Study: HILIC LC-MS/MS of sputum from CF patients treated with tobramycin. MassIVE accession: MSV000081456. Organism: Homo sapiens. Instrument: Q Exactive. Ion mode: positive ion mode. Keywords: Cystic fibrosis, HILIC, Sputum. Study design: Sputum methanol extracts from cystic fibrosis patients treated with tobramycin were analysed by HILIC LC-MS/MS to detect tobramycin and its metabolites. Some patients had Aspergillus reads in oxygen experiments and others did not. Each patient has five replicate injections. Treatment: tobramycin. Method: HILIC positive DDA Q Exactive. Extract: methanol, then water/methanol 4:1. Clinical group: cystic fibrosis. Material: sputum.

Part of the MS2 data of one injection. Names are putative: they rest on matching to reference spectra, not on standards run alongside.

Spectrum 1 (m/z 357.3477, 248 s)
Strong [15-100%]: 296.2939 [C19H38NO+ loss of C2H7NO], 297.2966
Weak [0-15%]: 154.9394, 357.3481 [precursor]
Assignment: The ion is C21H45N2O2+.
Ranked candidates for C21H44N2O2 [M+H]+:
3-(hexadecanoylamino)-N,N-dimethylpropan-1-amine oxide, CCCCCCCCCCCCCCCC(=O)NCCC[N+](C)(C)[O-] (11%)
N-[3-(2-hydroxyethylamino)propyl]hexadecanamide, CCCCCCCCCCCCCCCC(=O)NCCCNCCO (10%)
N-[2-(2-hydroxyethylamino)ethyl]heptadecanamide, CCCCCCCCCCCCCCCCC(=O)NCCNCCO (8%)
something else (71%)

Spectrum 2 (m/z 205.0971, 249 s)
Strong [15-100%]: 146.0599 [C9H8NO+ loss of C2H5NO], 188.0704 [C11H10NO2+ loss of NH3], 189.0738
Weak [0-15%]: 118.0650 [C8H8N+ loss of C3H5NO2], 132.0806 [C9H10N+ loss of C2H3NO2], 142.0650 [C10H8N+ loss of CH5NO2], 143.0725, 144.0807 [C10H10N+ loss of CH3NO2], 145.0839, 147.0635, 159.0916 [C10H11N2+ loss of CH2O2], 170.0598 [C11H8NO+ loss of H2O + NH3]
Assignment: C11H12N2O2, seen as [M+H]+. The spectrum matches Tryptophan, O=C(O)C(N)Cc1c[nH]c2ccccc12 (MSI level 2). The spectrum does not separate it from O=C(O)CNCc1c[nH]c2ccccc12. Compound class: Organoheterocyclic compounds / Indoles and derivatives.

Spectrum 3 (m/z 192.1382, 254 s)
Strong [15-100%]: 133.0646 [C9H9O+ loss of C3H9N], 192.1376 [precursor]
Weak [0-15%]: 105.0696 [C8H9+ loss of C4H9NO], 134.0681
Assignment: The ion is C12H18NO+.
Ranked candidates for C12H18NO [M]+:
trimethyl-[2-(4-methylphenyl)-2-oxoethyl]azanium, Cc1ccc(C(=O)C[N+](C)(C)C)cc1 (22%)
something else (78%)

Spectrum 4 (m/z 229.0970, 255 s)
Strong [15-100%]: 183.0916 [C12H11N2+ loss of CH2O2], 184.0951, 229.0971 [precursor]
Weak [0-15%]: 118.0649, 146.0599 [C9H8NO+ loss of C4H5NO], 167.0811, 188.0704 [C11H10NO2+ loss of C2H3N], 189.1130, 211.0871, 213.1131
Assignment: Best ion formula, uncertain: C13H13N2O2+.

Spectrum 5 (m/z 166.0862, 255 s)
Strong [15-100%]: 120.0807 [C8H10N+ phenylalanine immonium], 121.0841
Weak [0-15%]: 103.0541 [C8H7+ loss of CH5NO2], 107.0489, 125.1071, 131.0491, 139.1228, 166.0862 [precursor]
Assignment: Phenylalanine, NC(Cc1ccccc1)C(=O)O; C9H11NO2, [M+H]+. No standard was run. Class: Carboxylic acids and derivatives.
Ranked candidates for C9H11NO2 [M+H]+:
Phenylalanine, NC(Cc1ccccc1)C(=O)O (92%)
something else (8%)

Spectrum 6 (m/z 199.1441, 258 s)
Strong [15-100%]: 86.0965 [C5H12N+], 140.0703 [C7H10NO2+ loss of C3H9N], 182.1176 [C10H16NO2+ loss of NH3], 199.1424 [precursor]
Weak [0-15%]: 83.9415, 87.1003, 100.0756 [C5H10NO+ loss of C5H9NO], 115.9971, 124.1050, 183.1208
Assignment: The ion is C10H19N2O2+.

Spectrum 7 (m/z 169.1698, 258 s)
Strong [15-100%]: 124.1120 [C8H14N+ loss of C2H7N], 125.1072 [C7H13N2+ loss of C3H8], 126.1276 [C8H16N+ loss of C2H5N], 169.1700 [precursor]
Weak [0-15%]: 84.0809 [C5H10N+ loss of C5H11N], 96.0807 [C6H10N+ loss of C4H11N], 98.0964 [C6H12N+ loss of C4H9N], 100.1121, 110.0713, 125.1156, 127.1315, 139.1228 [C8H15N2+ loss of C2H6], 140.1308, 141.1346, 154.1454, 167.1542
Assignment: Likely formula C10H20N2 ([M+H]+, ion C10H21N2+).

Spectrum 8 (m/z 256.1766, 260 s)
Strong [15-100%]: 169.1336 [C9H17N2O+ loss of C2H5N3O], 197.1283 [C10H17N2O2+ loss of CH5N3], 198.1318, 239.1505 [C11H19N4O2+ loss of NH3], 256.1765 [precursor]
Weak [0-15%]: 84.8688, 89.0598, 91.8726, 98.0601 [C5H8NO+], 98.8688, 127.0868, 133.0858, 152.1073, 170.1377, 196.1429, 214.1546
Assignment: Likely formula C11H21N5O2 ([M+H]+, ion C11H22N5O2+). Class: Carboxylic acids and derivatives.
Ranked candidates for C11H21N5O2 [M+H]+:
CC(C)C1NC(=O)C(CCCNC(=N)N)NC1=O (in silico) (18%)
something else (82%)

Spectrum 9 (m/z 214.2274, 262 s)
Strong [15-100%]: 100.1121 [C6H14N+], 169.1698 [C10H21N2+ loss of C2H7N], 214.2274 [precursor]
Weak [0-15%]: 84.0809 [C5H10N+], 89.0229, 98.0968 [C6H12N+], 126.1276 [C8H16N+ loss of C4H12N2], 143.1547 [C8H19N2+ loss of C4H9N]
Assignment: Likely formula C12H27N3 ([M+H]+, ion C12H28N3+).

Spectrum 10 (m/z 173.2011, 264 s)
Strong [15-100%]: 86.0964 [C5H12N+ loss of C5H13N], 100.1120 [C6H14N+ loss of C4H11N], 128.1433 [C8H18N+ loss of C2H7N], 132.1018
Weak [0-15%]: 87.0946, 87.0994, 101.1153, 114.0910, 129.1467, 133.1052, 156.1138, 160.0989, 173.2013 [precursor]
Assignment: Likely formula C10H24N2 ([M+H]+, ion C10H25N2+). Class: Organonitrogen compounds.

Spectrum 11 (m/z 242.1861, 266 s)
Strong [15-100%]: 100.1120 [C6H14N+], 141.1022 [C7H13N2O+], 225.1596 [C12H21N2O2+ loss of NH3], 226.1633, 242.1862 [precursor]
Weak [0-15%]: 84.0809 [C5H10N+], 85.0398 [C3H5N2O+], 86.0965 [C5H12N+], 98.0969, 126.1278, 129.1016, 142.1053, 142.1757, 197.1649 [C11H21N2O+ loss of CH3NO], 197.1997
Assignment: Likely formula C12H23N3O2 ([M+H]+, ion C12H24N3O2+).
Ranked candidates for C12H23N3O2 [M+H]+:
3-(4-aminobutyl)-6-(2-methylpropyl)piperazine-2,5-dione, CC(C)CC1NC(=O)C(CCCCN)NC1=O (40%)
3-(4-aminobutyl)-6-[(2S)-butan-2-yl]piperazine-2,5-dione, CCC(C)C1NC(=O)C(CCCCN)NC1=O (in silico) (10%)
something else (50%)

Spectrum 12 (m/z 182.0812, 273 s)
Strong [15-100%]: 119.0490 [C8H7O+ loss of CH5NO2], 123.0439 [C7H7O2+ loss of C2H5NO], 136.0756 [C8H10NO+ loss of CH2O2], 147.0440 [C9H7O2+ loss of H2O + NH3], 165.0546 [C9H9O3+ loss of NH3]
Weak [0-15%]: 91.0541 [C7H7+ loss of C2H5NO3], 95.0489 [C6H7O+ loss of C3H5NO2], 120.0525, 124.0474, 137.0790, 139.1230, 148.0476, 166.0581, 182.0808 [precursor]
Assignment: Neutral formula C9H11NO3 ([M+H]+); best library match Tyrosine, SMILES Oc1ccc(CC(N)C(=O)O)cc1. Class: Organic acids and derivatives / Carboxylic acids and derivatives.
